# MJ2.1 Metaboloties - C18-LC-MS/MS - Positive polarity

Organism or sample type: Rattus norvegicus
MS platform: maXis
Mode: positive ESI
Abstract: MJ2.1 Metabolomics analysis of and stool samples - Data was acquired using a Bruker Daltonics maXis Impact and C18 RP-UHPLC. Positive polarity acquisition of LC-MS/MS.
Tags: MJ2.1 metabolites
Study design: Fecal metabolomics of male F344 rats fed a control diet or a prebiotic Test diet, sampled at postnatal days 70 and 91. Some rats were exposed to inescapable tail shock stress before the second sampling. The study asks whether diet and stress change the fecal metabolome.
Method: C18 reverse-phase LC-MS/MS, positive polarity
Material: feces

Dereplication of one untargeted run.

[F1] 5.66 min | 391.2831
374.277 20
373.272 83 C24H37O3+ loss of H2O
356.266 23
355.262 100 C24H35O2+ loss of 2 H2O
337.251 36
327.268 41 C23H35O+ loss of CH2O2 + H2O
309.256 36 C23H33+ loss of CH6O4
247.168 12 C16H23O2+
239.178 12
227.179 17 C17H23+
225.163 12
215.179 23 C16H23+
213.164 31 C16H21+
201.164 26 C15H21+
199.148 40 C15H19+
187.148 23 C14H19+
185.132 27 C14H17+
177.128 23 C12H17O+
175.146 19
175.112 13 C12H15O+
173.132 26 C13H17+
171.117 12 C13H15+
161.132 44 C12H17+
159.117 76 C12H15+
157.101 17 C12H13+
149.132 22 C11H17+
147.117 47 C11H15+
145.101 31 C11H13+
135.117 20 C10H15+
133.101 29 C10H13+
131.085 17 C10H11+
121.101 14 C9H13+
119.086 22 C9H11+
107.086 16 C8H11+
105.070 20 C8H9+
95.086 13 C7H11+
Assignment: Likely formula C24H38O4 ([M+H]+, ion C24H39O4+). Class: Steroids and steroid derivatives.
Structure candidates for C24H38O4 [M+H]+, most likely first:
CC(CCC(=O)O)C1CCC2C3CC(=O)C4CC(O)CCC4(C)C3CCC12C (9%)
3beta,7beta-Dihydroxychol-5-en-24-oic Acid, CC(CCC(=O)O)C1CCC2C3C(O)C=C4CC(O)CCC4(C)C3CCC12C (5%)
none of these (86%)

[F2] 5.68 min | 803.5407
431.276 3
415.278 11
414.269 27
413.266 100 C24H38NaO4+
373.275 2
Assignment: Composition C48H76NaO8+; not identified further. Class: Steroids and steroid derivatives.

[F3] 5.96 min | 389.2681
371.257 20 C24H35O3+ loss of H2O
353.246 31 C24H33O2+ loss of 2 H2O
335.237 23 C24H31O+ loss of 3 H2O
326.255 18
325.252 100 C23H33O+ loss of CH2O2 + H2O
317.224 9
309.258 10 C23H33+ loss of CH4O4
307.242 24 C23H31+ loss of CH6O4
245.152 8 C16H21O2+
243.174 8 C17H23O+
243.138 13 C16H19O2+
231.174 9 C16H23O+
229.159 8 C16H21O+
225.163 8 C17H21+
215.181 10
213.165 29 C16H21+
211.149 22 C16H19+
201.164 8 C15H21+
199.148 24 C15H19+
197.132 21 C15H17+
185.132 12 C14H17+
183.119 7
171.116 12 C13H15+
165.127 10 C11H17O+
161.133 16 C12H17+
159.118 10
157.101 10 C12H13+
148.120 11
147.117 69 C11H15+
145.102 42 C11H13+
143.085 7 C11H11+
133.100 12 C10H13+
121.101 8 C9H13+
119.086 11 C9H11+
107.086 13 C8H11+
105.070 14 C8H9+
Assignment: Composition C24H37O4+; not identified further.

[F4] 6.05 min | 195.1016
190.058 6
183.076 5
175.087 5
168.073 5
167.079 8
154.943 5
154.086 5
152.086 5
150.062 6
149.060 18 C9H9O2+ loss of C2H6O
147.036 5
140.953 5
139.042 8
138.036 5
137.094 7
135.096 6
125.112 7
123.015 6
122.031 14
121.028 100 C7H5O2+ loss of C4H10O
118.921 8
116.969 5
114.106 5
108.057 5
107.051 7
106.066 6
101.950 5
97.988 5
96.055 6
95.049 32 C6H7O+
94.901 6
94.041 6
93.032 9
92.903 6
78.044 9
74.933 7
Assignment: Composition C11H15O3+; not identified further.
Structure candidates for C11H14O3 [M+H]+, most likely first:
Isobutyl salicylate, CC(C)COC(=O)c1ccccc1O (11%)
Butyl salicylate, CCCCOC(=O)c1ccccc1O (10%)
Isobutyl 4-hydroxybenzoate, CC(C)COC(=O)c1ccc(O)cc1 (9%)
none of these (70%)

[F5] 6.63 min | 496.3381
496.337 19 C24H51NO7P+ precursor
478.331 6 C24H49NO6P+ loss of H2O
473.170 4
457.334 4
451.080 4
441.190 4
420.463 4
420.276 4
386.181 4
364.992 5
354.763 4
347.970 4
339.899 4
338.185 4
313.273 9 C19H37O3+
293.002 4
273.879 4
268.963 4
258.109 4 C8H21NO6P+
243.051 4
229.108 5
223.937 4
210.123 4
189.045 5
185.076 5
184.073 100 C5H15NO4P+
180.893 4
172.094 5
166.066 4
165.893 4
158.963 4
158.928 4
127.988 4
125.002 14
104.106 36 C5H14NO+
86.097 4 C5H12N+
Assignment: Fragments are those of a lysophosphatidylcholine. Mass fits LPC 16:0, C24H50NO7P, as [M+H]+.

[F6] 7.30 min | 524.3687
524.368 32 C26H55NO7P+ precursor
522.308 6
521.304 5
506.354 8
481.222 6
462.197 5
459.815 5
447.284 7
443.201 5
424.210 6
407.226 6
381.262 6
379.169 7
370.956 5
341.306 9 C21H41O3+
306.922 7
285.838 5
284.177 5
282.885 5
270.945 6
260.125 6 C8H23NO6P+
255.102 5
254.103 5
250.922 6
228.999 7
210.957 5
199.026 5
185.076 9
184.073 100 C5H15NO4P+
163.012 5
143.023 5
124.999 14 C2H6O4P+
124.936 6
104.107 19 C5H14NO+
101.056 5
98.988 6
Assignment: Level 3: LPC 18:0 | C26H54NO7P | [M+H]+.

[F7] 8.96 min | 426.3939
424.487 9
408.388 10
381.386 18
380.389 14 C25H50NO+ loss of CH2O2
378.929 7
360.897 7
358.021 7
342.164 7
325.266 8
286.215 7
243.287 21
242.283 100 C16H36N+
241.279 8
240.264 7
233.902 8
221.081 8
203.037 7
192.886 9
185.926 8
185.140 10
184.132 20
183.044 7
167.125 12
167.017 9
166.122 42 C10H16NO+
139.132 18
138.128 57 C9H16N+
133.931 7
133.099 7
125.134 8
123.116 8 C9H15+
115.963 10
111.118 7
93.072 9
85.099 7
83.086 7 C6H11+
Assignment: Composition C26H52NO3+; not identified further.

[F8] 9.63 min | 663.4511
663.450 17 C42H64O4P+ precursor
609.401 6
608.394 27
607.391 41 C38H56O4P+ loss of C4H8
605.384 3
553.326 9
553.112 3
552.328 31
551.579 3
551.327 75 C34H48O4P+
523.474 3
517.360 3
505.347 3
498.273 4
497.271 9
496.267 40
495.266 100 C30H40O4P+
495.054 3
456.785 3
441.208 4
440.208 13
439.201 52 C26H32O4P+
425.099 3
411.026 4
405.386 4
384.138 3
383.139 7 C22H24O4P+
364.183 5
327.074 3
310.104 3
284.819 3
272.985 3
202.867 3
170.026 3
169.022 3
147.117 6
Assignment: Neutral formula C42H63O4P ([M+H]+); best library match Tris(2,4-di-tert-butylphenyl)phosphate, SMILES C(C)(C)(C)c1ccc(OP(=O)(Oc2ccc(C(C)(C)C)cc2C(C)(C)C)Oc2ccc(C(C)(C)C)cc2C(C)(C)C)c(C(C)(C)C)c1.

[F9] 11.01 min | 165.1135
163.124 5
163.094 5
162.097 7
161.109 6
150.128 6
149.085 6
148.086 13
147.093 17
139.098 7 C6H11N4+ loss of C2H2
137.082 5 C6H9N4+ loss of C2H4
136.083 9
135.094 6
134.099 5
133.092 6
130.075 5
125.086 9
124.087 100 C6H10N3+ loss of C2H3N
123.089 15
122.082 10
121.076 8 C7H9N2+ loss of CH4N2
119.062 5
116.064 6
111.093 7
109.073 7
108.056 10 C5H6N3+ loss of C3H7N
107.088 5
107.061 40 C6H7N2+ loss of C2H6N2
106.905 6
106.065 19 C7H8N+ loss of CH5N3
97.073 5
96.061 6
96.046 6
94.064 9
93.059 7
83.060 10 C4H7N2+ loss of C4H6N2
77.040 5
Assignment: Composition C8H13N4+; not identified further.
